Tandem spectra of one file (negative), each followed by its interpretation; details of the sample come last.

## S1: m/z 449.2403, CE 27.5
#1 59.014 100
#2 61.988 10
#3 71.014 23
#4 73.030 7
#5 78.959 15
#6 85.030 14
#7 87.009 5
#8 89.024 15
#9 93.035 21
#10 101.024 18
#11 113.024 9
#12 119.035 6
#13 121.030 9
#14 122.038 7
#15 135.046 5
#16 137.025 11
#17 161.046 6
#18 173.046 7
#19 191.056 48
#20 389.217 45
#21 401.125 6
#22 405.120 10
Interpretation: C21H37O10-; most likely C19H34O8 as [M+CH3COO]-. No structure assigned.
Peak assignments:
  191.056 C7H11O6-
  173.046 C7H9O5-
  161.046 C6H9O5-
  137.025 C7H5O3-
  135.046 C8H7O2-
  121.030 C7H5O2-
  119.035 C4H7O4-
  113.024 C5H5O3-
  101.024 C4H5O3-
  93.035 C6H5O-
  89.024 C3H5O3-
  87.009 C3H3O3-
  85.030 C4H5O2-
  73.030 C3H5O2-
  71.014 C3H3O2-
  59.014 C2H3O2-

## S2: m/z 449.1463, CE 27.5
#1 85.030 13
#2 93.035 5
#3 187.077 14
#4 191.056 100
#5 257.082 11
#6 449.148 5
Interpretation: C22H25O10-; most likely C22H26O10 as [M-H]-. No structure assigned.
Peak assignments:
  449.148 precursor
  257.082 C15H13O4-
  191.056 C7H11O6-
  187.077 C12H11O2-
  93.035 C6H5O-
  85.030 C4H5O2-

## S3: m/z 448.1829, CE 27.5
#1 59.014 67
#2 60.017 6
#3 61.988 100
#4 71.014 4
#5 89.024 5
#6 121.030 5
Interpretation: Formula only (level 4): ion C19H30NO11-; adduct uncertain.
Peak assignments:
  121.030 C7H5O2-
  89.024 C3H5O3-
  71.014 C3H3O2-
  59.014 C2H3O2-

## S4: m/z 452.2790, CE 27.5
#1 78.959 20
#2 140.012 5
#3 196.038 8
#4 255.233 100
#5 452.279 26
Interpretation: Level 3: LPE 16:0 | C21H44NO7P | [M-H]-. Branching and the place of the chain on the backbone are not determined.
Peak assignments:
  452.279 precursor
  255.233 C16H31O2-
  196.038 C5H11NO5P-
  140.012 C2H7NO4P-
  78.959 O3P-

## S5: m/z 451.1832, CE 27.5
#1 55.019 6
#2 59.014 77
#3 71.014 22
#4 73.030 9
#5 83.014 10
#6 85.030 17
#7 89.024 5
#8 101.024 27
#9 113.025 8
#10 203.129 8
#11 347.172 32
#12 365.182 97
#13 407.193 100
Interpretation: C19H31O12-; most likely C19H32O12 as [M-H]-. No structure assigned.
Peak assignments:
  407.193 C18H31O10- (CO2 lost)
  365.182 C16H29O9- (C3H2O3 lost)
  347.172 C16H27O8-
  203.129 C10H19O4-
  113.025 C5H5O3-
  101.024 C4H5O3-
  89.024 C3H5O3-
  85.030 C4H5O2-
  83.014 C4H3O2-
  73.030 C3H5O2-
  71.014 C3H3O2-
  59.014 C2H3O2-
  55.019 C3H3O-

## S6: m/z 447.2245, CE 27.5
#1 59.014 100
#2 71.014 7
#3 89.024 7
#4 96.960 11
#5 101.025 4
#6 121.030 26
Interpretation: The ion is C21H35O10-.
Peak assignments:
  121.030 C7H5O2-
  101.025 C4H5O3-
  89.024 C3H5O3-
  71.014 C3H3O2-
  59.014 C2H3O2-

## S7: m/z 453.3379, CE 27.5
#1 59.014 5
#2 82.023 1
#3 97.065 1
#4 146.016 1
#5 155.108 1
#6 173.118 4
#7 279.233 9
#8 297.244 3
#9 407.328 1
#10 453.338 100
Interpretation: The ion is C30H45O3-. Likely class: Prenol lipids.
Peak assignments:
  453.338 precursor
  297.244 C18H33O3-
  279.233 C18H31O2-
  173.118 C9H17O3-
  155.108 C9H15O2-
  97.065 C6H9O-
  59.014 C2H3O2-

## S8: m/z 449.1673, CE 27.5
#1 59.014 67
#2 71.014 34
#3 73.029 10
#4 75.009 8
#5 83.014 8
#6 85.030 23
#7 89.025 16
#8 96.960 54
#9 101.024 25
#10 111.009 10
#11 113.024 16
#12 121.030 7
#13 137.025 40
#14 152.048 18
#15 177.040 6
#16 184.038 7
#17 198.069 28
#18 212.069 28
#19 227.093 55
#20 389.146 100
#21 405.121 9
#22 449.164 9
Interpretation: C19H29O12-; most likely C17H26O10 as [M+CH3COO]-. No structure assigned.
Peak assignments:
  449.164 precursor
  389.146 C17H25O10- (C2H4O2 lost)
  227.093 C11H15O5-
  212.069 C10H12O5-•
  198.069 C13H10O2-•
  177.040 C6H9O6-
  152.048 C8H8O3-•
  137.025 C7H5O3-
  121.030 C7H5O2-
  113.024 C5H5O3-
  111.009 C5H3O3-
  101.024 C4H5O3-
  89.025 C3H5O3-
  85.030 C4H5O2-
  83.014 C4H3O2-
  75.009 C2H3O3-
  73.029 C3H5O2-
  71.014 C3H3O2-
  59.014 C2H3O2-
Ranked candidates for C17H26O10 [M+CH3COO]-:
  18% COc1cc(CC(O)COC2OC(CO)C(O)C(O)C2O)cc(OC)c1O
  4% Todatriol glucoside, COc1cc(CC(O)COC2OC(CO)C(O)C(O)C2O)cc(O)c1OC
  78% not listed

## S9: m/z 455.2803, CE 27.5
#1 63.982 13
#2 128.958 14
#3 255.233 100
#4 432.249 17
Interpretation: The ion is C28H39O5-.
Peak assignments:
  255.233 C16H31O2-

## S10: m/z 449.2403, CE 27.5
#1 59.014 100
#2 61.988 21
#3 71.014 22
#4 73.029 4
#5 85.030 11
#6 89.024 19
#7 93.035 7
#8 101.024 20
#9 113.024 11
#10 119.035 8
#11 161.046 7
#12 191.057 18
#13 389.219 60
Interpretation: The ion is C21H37O10-.
Peak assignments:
  389.219 C19H33O8- (C2H4O2 lost)
  191.057 C7H11O6-
  161.046 C6H9O5-
  119.035 C4H7O4-
  113.024 C5H5O3-
  101.024 C4H5O3-
  93.035 C6H5O-
  89.024 C3H5O3-
  85.030 C4H5O2-
  73.029 C3H5O2-
  71.014 C3H3O2-
  59.014 C2H3O2-

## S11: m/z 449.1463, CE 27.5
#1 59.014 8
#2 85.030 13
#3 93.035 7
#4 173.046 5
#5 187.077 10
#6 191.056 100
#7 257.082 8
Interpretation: C22H25O10-; most likely C22H26O10 as [M-H]-. No structure assigned.
Peak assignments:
  257.082 C15H13O4-
  191.056 C7H11O6-
  187.077 C12H11O2-
  173.046 C7H9O5-
  93.035 C6H5O-
  85.030 C4H5O2-
  59.014 C2H3O2-

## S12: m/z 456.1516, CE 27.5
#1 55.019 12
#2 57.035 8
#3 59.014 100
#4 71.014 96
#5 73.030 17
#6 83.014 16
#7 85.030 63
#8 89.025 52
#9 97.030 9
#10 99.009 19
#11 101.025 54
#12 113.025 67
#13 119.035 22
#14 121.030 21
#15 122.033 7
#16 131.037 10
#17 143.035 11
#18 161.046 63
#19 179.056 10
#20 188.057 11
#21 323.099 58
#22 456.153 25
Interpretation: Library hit: amygdalin; C20H27NO11; [M-H]-; N#CC(OC1OC(COC2OC(CO)C(O)C(O)C2O)C(O)C(O)C1O)c1ccccc1. Stereochemistry is not determined.
Peak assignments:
  456.153 precursor
  323.099 C12H19O10-
  188.057 C7H10NO5-
  179.056 C6H11O6-
  161.046 C6H9O5-
  143.035 C6H7O4-
  119.035 C4H7O4-
  113.025 C5H5O3-
  101.025 C4H5O3-
  99.009 C4H3O3-
  97.030 C5H5O2-
  89.025 C3H5O3-
  85.030 C4H5O2-
  83.014 C4H3O2-
  73.030 C3H5O2-
  71.014 C3H3O2-
  59.014 C2H3O2-
  57.035 C3H5O-
  55.019 C3H3O-

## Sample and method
Study organism: Prunus persica
Instrument: Q Exactive
Dataset: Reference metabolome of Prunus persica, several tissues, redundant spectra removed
